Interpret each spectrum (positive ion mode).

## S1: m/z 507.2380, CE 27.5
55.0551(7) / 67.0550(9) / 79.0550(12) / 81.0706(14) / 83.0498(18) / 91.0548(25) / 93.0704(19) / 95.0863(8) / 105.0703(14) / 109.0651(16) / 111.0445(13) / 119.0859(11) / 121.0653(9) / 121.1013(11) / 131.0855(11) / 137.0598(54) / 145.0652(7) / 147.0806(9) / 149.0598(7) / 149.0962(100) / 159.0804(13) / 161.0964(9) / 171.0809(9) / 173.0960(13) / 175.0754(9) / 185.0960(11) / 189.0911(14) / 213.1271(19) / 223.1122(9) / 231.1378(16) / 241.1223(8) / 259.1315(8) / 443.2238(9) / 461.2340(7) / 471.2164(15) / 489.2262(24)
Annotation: Composition C30H35O7+; not identified further.
Annotated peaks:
- 55.0551 C4H7+
- 67.0550 C5H7+
- 79.0550 C6H7+
- 81.0706 C6H9+
- 83.0498 C5H7O+
- 91.0548 C7H7+
- 93.0704 C7H9+
- 95.0863 C7H11+
- 105.0703 C8H9+
- 109.0651 C7H9O+
- 111.0445 C6H7O2+
- 119.0859 C9H11+
- 121.0653 C8H9O+
- 121.1013 C9H13+
- 131.0855 C10H11+
- 137.0598 C8H9O2+
- 145.0652 C10H9O+
- 147.0806 C10H11O+
- 149.0598 C9H9O2+
- 149.0962 C10H13O+
- 159.0804 C11H11O+
- 161.0964 C11H13O+
- 171.0809 C12H11O+
- 173.0960 C12H13O+
- 175.0754 C11H11O2+
- 185.0960 C13H13O+
- 189.0911 C12H13O2+
- 213.1271 C15H17O+
- 223.1122 C16H15O+
- 231.1378 C15H19O2+
- 241.1223 C16H17O2+
- 443.2238 C29H31O4+ loss of CH2O2 + H2O
- 461.2340 C29H33O5+ loss of CH2O2
- 471.2164 C30H31O5+ loss of 2 H2O

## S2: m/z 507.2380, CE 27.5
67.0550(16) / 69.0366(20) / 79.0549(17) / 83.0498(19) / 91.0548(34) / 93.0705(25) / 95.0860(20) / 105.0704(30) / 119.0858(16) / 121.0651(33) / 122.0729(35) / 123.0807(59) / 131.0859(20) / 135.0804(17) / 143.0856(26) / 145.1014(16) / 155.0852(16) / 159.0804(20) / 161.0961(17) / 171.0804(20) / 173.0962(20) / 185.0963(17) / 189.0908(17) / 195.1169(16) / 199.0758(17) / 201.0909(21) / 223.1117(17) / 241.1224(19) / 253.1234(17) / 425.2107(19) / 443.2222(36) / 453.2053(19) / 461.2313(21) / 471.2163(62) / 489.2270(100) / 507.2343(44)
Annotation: Composition C30H35O7+; not identified further.
Annotated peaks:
- 67.0550 C5H7+
- 79.0549 C6H7+
- 83.0498 C5H7O+
- 91.0548 C7H7+
- 93.0705 C7H9+
- 95.0860 C7H11+
- 105.0704 C8H9+
- 119.0858 C9H11+
- 121.0651 C8H9O+
- 122.0729 C8H10O+•
- 123.0807 C8H11O+
- 131.0859 C10H11+
- 135.0804 C9H11O+
- 143.0856 C11H11+
- 145.1014 C11H13+
- 155.0852 C12H11+
- 159.0804 C11H11O+
- 161.0961 C11H13O+
- 171.0804 C12H11O+
- 173.0962 C12H13O+
- 185.0963 C13H13O+
- 189.0908 C12H13O2+
- 195.1169 C15H15+
- 199.0758 C13H11O2+
- 201.0909 C13H13O2+
- 223.1117 C16H15O+
- 241.1224 C16H17O2+
- 253.1234 C17H17O2+
- 425.2107 C29H29O3+ loss of CH6O4
- 443.2222 C29H31O4+ loss of CH2O2 + H2O
- 471.2163 C30H31O5+ loss of 2 H2O
- 489.2270 C30H33O6+ loss of H2O
- 507.2343 C30H35O7+ (precursor)

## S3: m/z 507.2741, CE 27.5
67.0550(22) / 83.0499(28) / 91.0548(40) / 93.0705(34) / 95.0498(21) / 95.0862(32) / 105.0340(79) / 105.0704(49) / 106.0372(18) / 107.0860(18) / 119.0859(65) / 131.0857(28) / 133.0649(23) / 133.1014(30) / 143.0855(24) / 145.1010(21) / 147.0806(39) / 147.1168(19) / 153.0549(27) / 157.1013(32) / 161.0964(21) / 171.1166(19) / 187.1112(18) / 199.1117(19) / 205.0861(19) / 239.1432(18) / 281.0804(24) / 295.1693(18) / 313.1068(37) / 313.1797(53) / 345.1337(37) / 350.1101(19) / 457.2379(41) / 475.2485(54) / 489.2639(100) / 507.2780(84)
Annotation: Best ion formula, uncertain: C31H39O6+.
Annotated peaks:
- 67.0550 C5H7+
- 83.0499 C5H7O+
- 91.0548 C7H7+
- 93.0705 C7H9+
- 95.0498 C6H7O+
- 95.0862 C7H11+
- 105.0340 C7H5O+
- 105.0704 C8H9+
- 107.0860 C8H11+
- 119.0859 C9H11+
- 131.0857 C10H11+
- 133.0649 C9H9O+
- 133.1014 C10H13+
- 143.0855 C11H11+
- 145.1010 C11H13+
- 147.0806 C10H11O+
- 147.1168 C11H15+
- 153.0549 C8H9O3+
- 157.1013 C12H13+
- 161.0964 C11H13O+
- 171.1166 C13H15+
- 187.1112 C13H15O+
- 199.1117 C14H15O+
- 205.0861 C12H13O3+
- 239.1432 C17H19O+
- 281.0804 C17H13O4+
- 295.1693 C20H23O2+
- 313.1068 C18H17O5+
- 313.1797 C20H25O3+
- 345.1337 C19H21O6+
- 457.2379 C30H33O4+ loss of CH6O2
- 475.2485 C30H35O5+ loss of CH4O
- 489.2639 C31H37O5+ loss of H2O
- 507.2780 C31H39O6+ (precursor)

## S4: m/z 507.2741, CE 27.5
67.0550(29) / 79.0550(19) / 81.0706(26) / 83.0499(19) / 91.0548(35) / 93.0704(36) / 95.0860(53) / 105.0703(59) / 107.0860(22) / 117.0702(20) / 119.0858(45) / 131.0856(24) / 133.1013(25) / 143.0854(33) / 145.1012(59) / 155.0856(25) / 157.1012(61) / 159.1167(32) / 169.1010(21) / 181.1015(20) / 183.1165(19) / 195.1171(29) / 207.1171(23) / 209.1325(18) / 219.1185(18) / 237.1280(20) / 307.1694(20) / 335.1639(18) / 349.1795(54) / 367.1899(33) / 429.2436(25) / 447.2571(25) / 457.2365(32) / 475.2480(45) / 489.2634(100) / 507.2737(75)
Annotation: Composition C31H39O6+; not identified further.
Annotated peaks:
- 67.0550 C5H7+
- 79.0550 C6H7+
- 81.0706 C6H9+
- 83.0499 C5H7O+
- 91.0548 C7H7+
- 93.0704 C7H9+
- 95.0860 C7H11+
- 105.0703 C8H9+
- 107.0860 C8H11+
- 117.0702 C9H9+
- 119.0858 C9H11+
- 131.0856 C10H11+
- 133.1013 C10H13+
- 143.0854 C11H11+
- 145.1012 C11H13+
- 155.0856 C12H11+
- 157.1012 C12H13+
- 159.1167 C12H15+
- 169.1010 C13H13+
- 181.1015 C14H13+
- 183.1165 C14H15+
- 195.1171 C15H15+
- 207.1171 C16H15+
- 209.1325 C16H17+
- 237.1280 C17H17O+
- 307.1694 C21H23O2+
- 335.1639 C22H23O3+
- 349.1795 C23H25O3+
- 367.1899 C23H27O4+
- 429.2436 C29H33O3+ loss of C2H6O3
- 475.2480 C30H35O5+ loss of CH4O
- 489.2634 C31H37O5+ loss of H2O
- 507.2737 C31H39O6+ (precursor)

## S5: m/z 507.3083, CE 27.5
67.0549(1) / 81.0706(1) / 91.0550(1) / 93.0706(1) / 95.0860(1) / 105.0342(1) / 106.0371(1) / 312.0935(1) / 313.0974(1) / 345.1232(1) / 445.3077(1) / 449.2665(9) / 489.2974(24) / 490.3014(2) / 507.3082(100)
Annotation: C30H44NaO5+; most likely C30H44O5 as [M+Na]+. No structure assigned.
Annotated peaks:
- 67.0549 C5H7+
- 81.0706 C6H9+
- 93.0706 C7H9+
- 95.0860 C7H11+
- 105.0342 C7H5O+
- 445.3077 C29H42NaO2+ loss of CH2O3
- 449.2665 C27H38NaO4+ loss of C3H6O
- 489.2974 C30H42NaO4+ loss of H2O
- 507.3082 C30H44NaO5+ (precursor)

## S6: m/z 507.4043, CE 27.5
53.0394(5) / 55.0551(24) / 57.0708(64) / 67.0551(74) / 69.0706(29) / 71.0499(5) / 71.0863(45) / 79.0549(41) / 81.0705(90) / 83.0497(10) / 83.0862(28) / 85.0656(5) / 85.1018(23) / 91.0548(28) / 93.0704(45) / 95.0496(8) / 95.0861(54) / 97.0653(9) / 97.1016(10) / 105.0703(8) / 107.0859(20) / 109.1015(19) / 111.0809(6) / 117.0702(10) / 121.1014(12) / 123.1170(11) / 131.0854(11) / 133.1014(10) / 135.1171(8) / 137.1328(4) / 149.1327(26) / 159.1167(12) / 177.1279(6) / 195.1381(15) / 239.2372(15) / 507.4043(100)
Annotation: Best ion formula, uncertain: C31H55O5+.
Annotated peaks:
- 53.0394 C4H5+
- 55.0551 C4H7+
- 57.0708 C4H9+
- 67.0551 C5H7+
- 69.0706 C5H9+
- 71.0499 C4H7O+
- 71.0863 C5H11+
- 79.0549 C6H7+
- 81.0705 C6H9+
- 83.0497 C5H7O+
- 83.0862 C6H11+
- 85.0656 C5H9O+
- 85.1018 C6H13+
- 91.0548 C7H7+
- 93.0704 C7H9+
- 95.0496 C6H7O+
- 95.0861 C7H11+
- 97.0653 C6H9O+
- 97.1016 C7H13+
- 105.0703 C8H9+
- 107.0859 C8H11+
- 109.1015 C8H13+
- 111.0809 C7H11O+
- 117.0702 C9H9+
- 121.1014 C9H13+
- 123.1170 C9H15+
- 131.0854 C10H11+
- 133.1014 C10H13+
- 135.1171 C10H15+
- 137.1328 C10H17+
- 149.1327 C11H17+
- 159.1167 C12H15+
- 177.1279 C12H17O+
- 195.1381 C12H19O2+
- 239.2372 C16H31O+
- 507.4043 C31H55O5+ (precursor)

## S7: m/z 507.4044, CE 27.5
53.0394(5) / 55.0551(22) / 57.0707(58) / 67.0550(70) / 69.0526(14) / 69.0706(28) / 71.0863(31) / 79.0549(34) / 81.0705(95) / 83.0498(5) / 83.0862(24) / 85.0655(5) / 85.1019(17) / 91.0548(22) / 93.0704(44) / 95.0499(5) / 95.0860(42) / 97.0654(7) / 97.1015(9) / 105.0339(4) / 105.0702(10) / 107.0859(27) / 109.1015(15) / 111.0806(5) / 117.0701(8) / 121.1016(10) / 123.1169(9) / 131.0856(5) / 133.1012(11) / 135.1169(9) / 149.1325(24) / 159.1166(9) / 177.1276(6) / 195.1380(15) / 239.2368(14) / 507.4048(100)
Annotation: Best ion formula, uncertain: C31H55O5+.
Annotated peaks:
- 53.0394 C4H5+
- 55.0551 C4H7+
- 57.0707 C4H9+
- 67.0550 C5H7+
- 69.0706 C5H9+
- 71.0863 C5H11+
- 79.0549 C6H7+
- 81.0705 C6H9+
- 83.0498 C5H7O+
- 83.0862 C6H11+
- 85.0655 C5H9O+
- 85.1019 C6H13+
- 91.0548 C7H7+
- 93.0704 C7H9+
- 95.0499 C6H7O+
- 95.0860 C7H11+
- 97.0654 C6H9O+
- 97.1015 C7H13+
- 105.0339 C7H5O+
- 105.0702 C8H9+
- 107.0859 C8H11+
- 109.1015 C8H13+
- 111.0806 C7H11O+
- 117.0701 C9H9+
- 121.1016 C9H13+
- 123.1169 C9H15+
- 131.0856 C10H11+
- 133.1012 C10H13+
- 135.1169 C10H15+
- 149.1325 C11H17+
- 159.1166 C12H15+
- 177.1276 C12H17O+
- 195.1380 C12H19O2+
- 239.2368 C16H31O+
- 507.4048 C31H55O5+ (precursor)

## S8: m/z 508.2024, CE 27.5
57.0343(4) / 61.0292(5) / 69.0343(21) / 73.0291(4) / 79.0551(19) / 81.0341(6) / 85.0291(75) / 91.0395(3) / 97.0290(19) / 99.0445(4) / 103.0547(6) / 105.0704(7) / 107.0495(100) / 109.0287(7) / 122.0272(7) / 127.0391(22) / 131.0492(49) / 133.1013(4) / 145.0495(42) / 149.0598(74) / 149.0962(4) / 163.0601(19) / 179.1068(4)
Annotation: C21H34NO13+; most likely C21H30O13 as [M+NH4]+. No structure assigned.
Annotated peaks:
- 57.0343 C3H5O+
- 61.0292 C2H5O2+
- 69.0343 C4H5O+
- 79.0551 C6H7+
- 81.0341 C5H5O+
- 85.0291 C4H5O2+
- 97.0290 C5H5O2+
- 99.0445 C5H7O2+
- 103.0547 C8H7+
- 105.0704 C8H9+
- 107.0495 C7H7O+
- 109.0287 C6H5O2+
- 127.0391 C6H7O3+
- 131.0492 C9H7O+
- 145.0495 C6H9O4+
- 149.0598 C9H9O2+
- 149.0962 C10H13O+
- 163.0601 C6H11O5+
- 179.1068 C11H15O2+

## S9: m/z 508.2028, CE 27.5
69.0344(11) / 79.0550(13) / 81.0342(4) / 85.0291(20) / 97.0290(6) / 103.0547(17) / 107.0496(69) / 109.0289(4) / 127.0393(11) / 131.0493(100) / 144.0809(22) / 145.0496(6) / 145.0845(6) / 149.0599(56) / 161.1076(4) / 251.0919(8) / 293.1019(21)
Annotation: Composition C21H34NO13+; not identified further. Likely class: Organooxygen compounds.
Annotated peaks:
- 69.0344 C4H5O+
- 79.0550 C6H7+
- 81.0342 C5H5O+
- 85.0291 C4H5O2+
- 97.0290 C5H5O2+
- 103.0547 C8H7+
- 107.0496 C7H7O+
- 127.0393 C6H7O3+
- 131.0493 C9H7O+
- 145.0496 C6H9O4+
- 149.0599 C9H9O2+
- 251.0919 C13H15O5+

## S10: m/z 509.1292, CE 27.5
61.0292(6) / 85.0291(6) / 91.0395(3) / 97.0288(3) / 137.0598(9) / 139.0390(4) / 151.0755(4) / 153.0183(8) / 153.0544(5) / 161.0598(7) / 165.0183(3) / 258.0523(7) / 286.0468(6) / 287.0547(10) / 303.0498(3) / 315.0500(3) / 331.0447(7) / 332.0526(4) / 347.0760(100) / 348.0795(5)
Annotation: C23H25O13+; most likely C23H24O13 as [M+H]+. No structure assigned. Likely class: Flavonoids.
Annotated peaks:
- 61.0292 C2H5O2+
- 85.0291 C4H5O2+
- 137.0598 C8H9O2+
- 139.0390 C7H7O3+
- 151.0755 C9H11O2+
- 153.0183 C7H5O4+
- 153.0544 C8H9O3+
- 161.0598 C10H9O2+
- 287.0547 C15H11O6+
- 331.0447 C16H11O8+
- 347.0760 C17H15O8+
Candidates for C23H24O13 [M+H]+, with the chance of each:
- Syringetin-3-O-glucoside, COc1cc(-c2oc3cc(O)cc(O)c3c(=O)c2OC2OC(CO)C(O)C(O)C2O)cc(OC)c1O, p=30%
- none of these, p=70%

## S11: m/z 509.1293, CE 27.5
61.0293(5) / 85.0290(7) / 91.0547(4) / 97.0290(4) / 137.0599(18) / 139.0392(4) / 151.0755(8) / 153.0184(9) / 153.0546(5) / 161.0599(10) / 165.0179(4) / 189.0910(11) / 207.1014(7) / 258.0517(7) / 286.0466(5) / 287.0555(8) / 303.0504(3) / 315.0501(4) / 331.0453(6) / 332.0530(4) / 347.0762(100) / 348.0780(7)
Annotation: C23H25O13+; most likely C23H24O13 as [M+H]+. No structure assigned. Likely class: Flavonoids.
Annotated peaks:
- 61.0293 C2H5O2+
- 85.0290 C4H5O2+
- 91.0547 C7H7+
- 137.0599 C8H9O2+
- 139.0392 C7H7O3+
- 151.0755 C9H11O2+
- 153.0184 C7H5O4+
- 153.0546 C8H9O3+
- 161.0599 C10H9O2+
- 165.0179 C8H5O4+
- 189.0910 C12H13O2+
- 207.1014 C12H15O3+
- 287.0555 C15H11O6+
- 331.0453 C16H11O8+
- 347.0762 C17H15O8+
Candidates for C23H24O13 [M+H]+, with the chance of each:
- Syringetin-3-O-glucoside, COc1cc(-c2oc3cc(O)cc(O)c3c(=O)c2OC2OC(CO)C(O)C(O)C2O)cc(OC)c1O, p=30%
- none of these, p=70%

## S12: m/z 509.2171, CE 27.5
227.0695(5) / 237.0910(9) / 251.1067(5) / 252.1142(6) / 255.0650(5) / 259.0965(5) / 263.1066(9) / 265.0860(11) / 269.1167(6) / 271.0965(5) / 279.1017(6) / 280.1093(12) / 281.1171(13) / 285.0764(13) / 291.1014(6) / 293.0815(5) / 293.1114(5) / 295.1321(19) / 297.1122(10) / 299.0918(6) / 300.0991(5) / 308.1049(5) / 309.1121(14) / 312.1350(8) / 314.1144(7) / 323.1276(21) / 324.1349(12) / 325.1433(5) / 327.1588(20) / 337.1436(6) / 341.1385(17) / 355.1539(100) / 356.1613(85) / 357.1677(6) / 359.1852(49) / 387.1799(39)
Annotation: C29H33O8+; most likely C29H32O8 as [M+H]+. No structure assigned.
Annotated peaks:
- 237.0910 C16H13O2+
- 251.1067 C17H15O2+
- 255.0650 C15H11O4+
- 259.0965 C15H15O4+
- 263.1066 C18H15O2+
- 265.0860 C17H13O3+
- 269.1167 C17H17O3+
- 271.0965 C16H15O4+
- 279.1017 C18H15O3+
- 280.1093 C18H16O3+•
- 281.1171 C18H17O3+
- 285.0764 C16H13O5+
- 291.1014 C19H15O3+
- 293.0815 C18H13O4+
- 297.1122 C18H17O4+
- 299.0918 C17H15O5+
- 309.1121 C19H17O4+
- 323.1276 C20H19O4+
- 325.1433 C20H21O4+
- 327.1588 C20H23O4+
- 337.1436 C21H21O4+
- 341.1385 C20H21O5+
- 355.1539 C21H23O5+
- 356.1613 C21H24O5+•
- 359.1852 C21H27O5+
- 387.1799 C22H27O6+

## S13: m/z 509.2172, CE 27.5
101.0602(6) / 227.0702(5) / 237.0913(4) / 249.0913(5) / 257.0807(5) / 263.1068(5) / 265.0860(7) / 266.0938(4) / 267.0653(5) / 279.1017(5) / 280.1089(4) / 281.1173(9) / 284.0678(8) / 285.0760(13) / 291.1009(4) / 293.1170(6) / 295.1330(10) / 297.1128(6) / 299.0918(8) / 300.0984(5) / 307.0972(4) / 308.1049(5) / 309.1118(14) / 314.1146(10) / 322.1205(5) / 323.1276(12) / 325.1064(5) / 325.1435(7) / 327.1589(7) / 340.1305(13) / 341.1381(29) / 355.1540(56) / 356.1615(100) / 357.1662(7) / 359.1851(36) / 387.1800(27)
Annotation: C29H33O8+; most likely C29H32O8 as [M+H]+. No structure assigned.
Annotated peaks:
- 101.0602 C5H9O2+
- 227.0702 C14H11O3+
- 249.0913 C17H13O2+
- 257.0807 C15H13O4+
- 263.1068 C18H15O2+
- 265.0860 C17H13O3+
- 267.0653 C16H11O4+
- 279.1017 C18H15O3+
- 281.1173 C18H17O3+
- 285.0760 C16H13O5+
- 293.1170 C19H17O3+
- 295.1330 C19H19O3+
- 297.1128 C18H17O4+
- 299.0918 C17H15O5+
- 307.0972 C19H15O4+
- 309.1118 C19H17O4+
- 323.1276 C20H19O4+
- 325.1435 C20H21O4+
- 327.1589 C20H23O4+
- 340.1305 C20H20O5+•
- 341.1381 C20H21O5+
- 355.1540 C21H23O5+
- 356.1615 C21H24O5+•
- 359.1851 C21H27O5+
- 387.1800 C22H27O6+

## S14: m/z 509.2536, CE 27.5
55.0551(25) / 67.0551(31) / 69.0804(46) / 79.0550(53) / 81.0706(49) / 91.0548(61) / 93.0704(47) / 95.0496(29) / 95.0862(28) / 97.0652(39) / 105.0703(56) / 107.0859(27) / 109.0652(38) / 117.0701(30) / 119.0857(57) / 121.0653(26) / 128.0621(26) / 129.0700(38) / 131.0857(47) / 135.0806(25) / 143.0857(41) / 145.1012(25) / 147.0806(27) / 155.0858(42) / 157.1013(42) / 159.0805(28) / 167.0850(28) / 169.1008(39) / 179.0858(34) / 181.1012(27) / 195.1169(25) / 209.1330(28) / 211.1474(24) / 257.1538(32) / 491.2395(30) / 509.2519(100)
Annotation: Level 4: C30H37O7+.
Annotated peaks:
- 55.0551 C4H7+
- 67.0551 C5H7+
- 79.0550 C6H7+
- 81.0706 C6H9+
- 91.0548 C7H7+
- 93.0704 C7H9+
- 95.0496 C6H7O+
- 95.0862 C7H11+
- 97.0652 C6H9O+
- 105.0703 C8H9+
- 107.0859 C8H11+
- 109.0652 C7H9O+
- 117.0701 C9H9+
- 119.0857 C9H11+
- 121.0653 C8H9O+
- 128.0621 C10H8+•
- 129.0700 C10H9+
- 131.0857 C10H11+
- 135.0806 C9H11O+
- 143.0857 C11H11+
- 145.1012 C11H13+
- 147.0806 C10H11O+
- 155.0858 C12H11+
- 157.1013 C12H13+
- 159.0805 C11H11O+
- 167.0850 C13H11+
- 169.1008 C13H13+
- 179.0858 C14H11+
- 181.1012 C14H13+
- 195.1169 C15H15+
- 209.1330 C16H17+
- 257.1538 C17H21O2+
- 509.2519 C30H37O7+ (precursor)

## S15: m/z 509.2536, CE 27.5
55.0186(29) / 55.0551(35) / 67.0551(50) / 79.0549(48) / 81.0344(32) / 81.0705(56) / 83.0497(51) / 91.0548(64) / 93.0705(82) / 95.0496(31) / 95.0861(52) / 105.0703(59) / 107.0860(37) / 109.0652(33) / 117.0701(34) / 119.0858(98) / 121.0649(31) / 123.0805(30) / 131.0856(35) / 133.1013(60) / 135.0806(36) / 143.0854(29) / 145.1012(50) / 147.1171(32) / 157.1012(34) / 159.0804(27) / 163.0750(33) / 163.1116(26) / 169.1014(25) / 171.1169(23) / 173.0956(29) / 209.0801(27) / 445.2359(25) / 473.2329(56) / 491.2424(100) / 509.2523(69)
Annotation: Composition C30H37O7+; not identified further.
Annotated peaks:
- 55.0186 C3H3O+
- 55.0551 C4H7+
- 67.0551 C5H7+
- 79.0549 C6H7+
- 81.0344 C5H5O+
- 81.0705 C6H9+
- 83.0497 C5H7O+
- 91.0548 C7H7+
- 93.0705 C7H9+
- 95.0496 C6H7O+
- 95.0861 C7H11+
- 105.0703 C8H9+
- 107.0860 C8H11+
- 109.0652 C7H9O+
- 117.0701 C9H9+
- 119.0858 C9H11+
- 121.0649 C8H9O+
- 123.0805 C8H11O+
- 131.0856 C10H11+
- 133.1013 C10H13+
- 135.0806 C9H11O+
- 143.0854 C11H11+
- 145.1012 C11H13+
- 147.1171 C11H15+
- 157.1012 C12H13+
- 159.0804 C11H11O+
- 163.0750 C10H11O2+
- 163.1116 C11H15O+
- 169.1014 C13H13+
- 171.1169 C13H15+
- 173.0956 C12H13O+
- 473.2329 C30H33O5+ loss of 2 H2O
- 491.2424 C30H35O6+ loss of H2O
- 509.2523 C30H37O7+ (precursor)

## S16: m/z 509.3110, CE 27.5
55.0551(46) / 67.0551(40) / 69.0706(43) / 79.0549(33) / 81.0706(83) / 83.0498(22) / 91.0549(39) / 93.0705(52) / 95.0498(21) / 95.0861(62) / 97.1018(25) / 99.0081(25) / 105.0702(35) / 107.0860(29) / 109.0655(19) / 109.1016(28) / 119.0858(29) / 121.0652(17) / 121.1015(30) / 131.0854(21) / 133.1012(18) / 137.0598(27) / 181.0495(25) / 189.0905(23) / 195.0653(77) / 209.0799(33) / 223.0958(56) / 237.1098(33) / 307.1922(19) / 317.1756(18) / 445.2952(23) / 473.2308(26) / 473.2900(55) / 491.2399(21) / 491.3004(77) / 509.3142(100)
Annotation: Composition C28H45O8+; not identified further.
Annotated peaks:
- 55.0551 C4H7+
- 67.0551 C5H7+
- 69.0706 C5H9+
- 79.0549 C6H7+
- 81.0706 C6H9+
- 83.0498 C5H7O+
- 91.0549 C7H7+
- 93.0705 C7H9+
- 95.0498 C6H7O+
- 95.0861 C7H11+
- 97.1018 C7H13+
- 99.0081 C4H3O3+
- 105.0702 C8H9+
- 107.0860 C8H11+
- 109.0655 C7H9O+
- 109.1016 C8H13+
- 119.0858 C9H11+
- 121.0652 C8H9O+
- 121.1015 C9H13+
- 131.0854 C10H11+
- 133.1012 C10H13+
- 137.0598 C8H9O2+
- 181.0495 C9H9O4+
- 189.0905 C12H13O2+
- 195.0653 C10H11O4+
- 317.1756 C19H25O4+
- 445.2952 C27H41O5+ loss of CH2O2 + H2O
- 473.2900 C28H41O6+ loss of 2 H2O
- 491.3004 C28H43O7+ loss of H2O
- 509.3142 C28H45O8+ (precursor)

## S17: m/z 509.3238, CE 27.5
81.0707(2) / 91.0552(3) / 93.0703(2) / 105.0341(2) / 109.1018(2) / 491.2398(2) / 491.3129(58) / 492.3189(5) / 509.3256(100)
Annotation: C30H46NaO5+; most likely C30H46O5 as [M+Na]+. No structure assigned.
Annotated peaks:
- 91.0552 C7H7+
- 491.3129 C30H44NaO4+ loss of H2O
- 509.3256 C30H46NaO5+ (precursor)
Candidates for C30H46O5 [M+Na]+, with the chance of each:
- Poricoic acid G, C=C(C)C1CCC2=C(CCC3(C)C(C(CCC=C(C)C)C(=O)O)C(O)CC23C)C1(C)CCC(=O)O, p=8%
- CC(C)=CCCC(C(=O)O)C1C(O)CC2(C)C3=C(CCC12C)C1(C)CCC(=O)C(C)(C)C1C(O)C3, p=7%
- Fomitellic acid b, CC(C)=CCCC(C)C1CCC2(C)C3=C(CCC12C)C1(C)C(O)CC(O)C(C)(C(=O)O)C1CC3=O, p=6%
- none of these, p=79%

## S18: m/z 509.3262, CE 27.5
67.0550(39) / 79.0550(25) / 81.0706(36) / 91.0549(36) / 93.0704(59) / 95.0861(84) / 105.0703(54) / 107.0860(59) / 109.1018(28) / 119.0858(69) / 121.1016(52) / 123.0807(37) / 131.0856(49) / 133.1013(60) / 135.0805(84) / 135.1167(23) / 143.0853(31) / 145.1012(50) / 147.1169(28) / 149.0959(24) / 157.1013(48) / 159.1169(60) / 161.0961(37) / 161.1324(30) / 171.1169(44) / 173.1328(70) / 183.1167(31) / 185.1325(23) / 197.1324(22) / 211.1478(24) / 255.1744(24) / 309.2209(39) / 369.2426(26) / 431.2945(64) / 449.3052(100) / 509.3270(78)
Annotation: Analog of AKBA (CC(=O)OC1CCC2(C)C(CCC3(C)C2C(=O)C=C2C4C(C)C(C)CCC4(C)CCC23C)C1(C)C(=O)O); mass difference -4.0313, -H4. So [M+H]+ of C32H44O5. Treat the relationship as a lead only.
Annotated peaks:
- 67.0550 C5H7+
- 79.0550 C6H7+
- 81.0706 C6H9+
- 91.0549 C7H7+
- 93.0704 C7H9+
- 95.0861 C7H11+
- 105.0703 C8H9+
- 107.0860 C8H11+
- 109.1018 C8H13+
- 119.0858 C9H11+
- 121.1016 C9H13+
- 131.0856 C10H11+
- 133.1013 C10H13+
- 135.0805 C9H11O+
- 135.1167 C10H15+
- 143.0853 C11H11+
- 145.1012 C11H13+
- 147.1169 C11H15+
- 149.0959 C10H13O+
- 157.1013 C12H13+
- 159.1169 C12H15+
- 161.0961 C11H13O+
- 161.1324 C12H17+
- 171.1169 C13H15+
- 173.1328 C13H17+
- 183.1167 C14H15+
- 185.1325 C14H17+
- 211.1478 C16H19+
- 431.2945 C30H39O2+ loss of C2H6O3
- 449.3052 C30H41O3+ loss of C2H4O2
- 509.3270 C32H45O5+ (precursor)

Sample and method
Source given for the study: Schisandra chinensis
MS platform: Q Exactive
Title: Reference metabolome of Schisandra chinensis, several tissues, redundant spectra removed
